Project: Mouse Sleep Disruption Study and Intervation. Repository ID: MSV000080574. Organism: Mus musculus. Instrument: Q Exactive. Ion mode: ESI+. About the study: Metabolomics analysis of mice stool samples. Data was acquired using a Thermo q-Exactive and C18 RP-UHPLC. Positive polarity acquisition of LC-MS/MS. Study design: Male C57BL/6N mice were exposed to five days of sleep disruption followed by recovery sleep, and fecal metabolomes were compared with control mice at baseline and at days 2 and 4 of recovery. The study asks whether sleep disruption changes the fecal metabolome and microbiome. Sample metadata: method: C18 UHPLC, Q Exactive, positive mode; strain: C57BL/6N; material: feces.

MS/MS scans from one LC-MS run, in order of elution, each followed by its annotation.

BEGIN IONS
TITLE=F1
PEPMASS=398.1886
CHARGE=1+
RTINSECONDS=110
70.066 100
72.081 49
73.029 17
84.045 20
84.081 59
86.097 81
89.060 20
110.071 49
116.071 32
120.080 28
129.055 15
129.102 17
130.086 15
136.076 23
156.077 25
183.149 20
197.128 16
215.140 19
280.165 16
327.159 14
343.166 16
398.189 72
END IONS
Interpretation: Level 4: C22H24FN3O3 | [M+H]+.

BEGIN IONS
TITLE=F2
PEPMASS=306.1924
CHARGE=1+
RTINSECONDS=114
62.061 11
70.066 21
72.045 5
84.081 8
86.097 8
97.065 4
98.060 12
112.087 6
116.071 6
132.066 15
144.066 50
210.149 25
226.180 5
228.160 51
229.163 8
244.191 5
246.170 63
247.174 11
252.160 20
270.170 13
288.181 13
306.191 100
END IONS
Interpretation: Ion C14H28NO6+, likely [M+H]+ of C14H27NO6; structure open.

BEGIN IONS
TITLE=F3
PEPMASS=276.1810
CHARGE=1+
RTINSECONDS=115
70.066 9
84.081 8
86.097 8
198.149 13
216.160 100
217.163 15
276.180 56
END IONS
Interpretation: Ion C13H26NO5+, likely [M+H]+ of C13H25NO5; structure open.

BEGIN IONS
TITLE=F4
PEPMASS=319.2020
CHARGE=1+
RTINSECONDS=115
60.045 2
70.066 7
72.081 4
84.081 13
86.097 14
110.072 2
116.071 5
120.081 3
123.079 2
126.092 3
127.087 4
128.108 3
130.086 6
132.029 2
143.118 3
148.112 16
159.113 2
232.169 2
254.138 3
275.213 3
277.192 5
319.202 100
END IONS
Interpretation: Fragment formulas: 148.112 C10H14N+, 86.097 C5H12N+. Best ion formula, uncertain: C18H27N2O3+.

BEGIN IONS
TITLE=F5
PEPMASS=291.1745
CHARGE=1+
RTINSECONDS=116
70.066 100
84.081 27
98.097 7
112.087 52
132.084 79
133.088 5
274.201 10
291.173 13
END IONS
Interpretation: Fragments: 132.084 C6H14NS+, 84.081 C5H10N+, 70.066 C4H8N+. Ion C13H27N2O3S+, likely [M+H]+ of C13H26N2O3S; structure open.

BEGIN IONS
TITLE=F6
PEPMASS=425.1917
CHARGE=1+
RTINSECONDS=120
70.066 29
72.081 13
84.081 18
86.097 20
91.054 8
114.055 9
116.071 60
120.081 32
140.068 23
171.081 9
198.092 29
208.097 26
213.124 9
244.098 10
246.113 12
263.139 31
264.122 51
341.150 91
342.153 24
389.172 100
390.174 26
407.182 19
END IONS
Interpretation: Ion C20H29N2O8+, likely [M+H]+ of C20H28N2O8; structure open.
Candidates for C20H28N2O8 [M+H]+, with the chance of each: O=C(CNC(Cc1ccccc1)C(=O)N1CCCC1C(=O)O)C(O)C(O)C(O)CO (in silico): 0.13; O=C(O)C1CCCN1C(=O)C(Cc1ccccc1)NCC1(O)OC(CO)C(O)C1O (in silico): 0.04; none of these: 0.83

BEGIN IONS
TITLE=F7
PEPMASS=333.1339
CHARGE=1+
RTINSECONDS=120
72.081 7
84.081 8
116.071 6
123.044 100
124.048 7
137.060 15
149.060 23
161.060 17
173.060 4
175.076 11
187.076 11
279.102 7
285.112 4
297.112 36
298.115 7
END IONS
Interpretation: Ion C18H21O6+, likely [M+H]+ of C18H20O6; structure open.

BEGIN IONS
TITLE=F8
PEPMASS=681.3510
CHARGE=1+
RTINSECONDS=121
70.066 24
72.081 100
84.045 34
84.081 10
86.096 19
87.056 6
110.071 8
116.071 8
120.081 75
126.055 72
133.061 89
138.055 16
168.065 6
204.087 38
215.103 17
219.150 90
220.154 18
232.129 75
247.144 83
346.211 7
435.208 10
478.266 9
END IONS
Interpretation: Peaks explained: 247.144 C14H19N2O2+, 232.129 C9H18N3O4+, 219.150 C13H19N2O+, 133.061 C4H9N2O3+, 120.081 C8H10N+, 72.081 C4H10N+. Ion C31H49N6O11+, likely [M+H]+ of C31H48N6O11; structure open.
Candidates for C31H48N6O11 [M+H]+, with the chance of each: CC(=O)NC1C(NC(=O)CC(NC(=O)C(NC(=O)C(NC(=O)C(N)Cc2ccccc2)C(C)C)C(C)C)C(=O)O)OC(CO)C(O)C1O (in silico): 0.22; none of these: 0.78
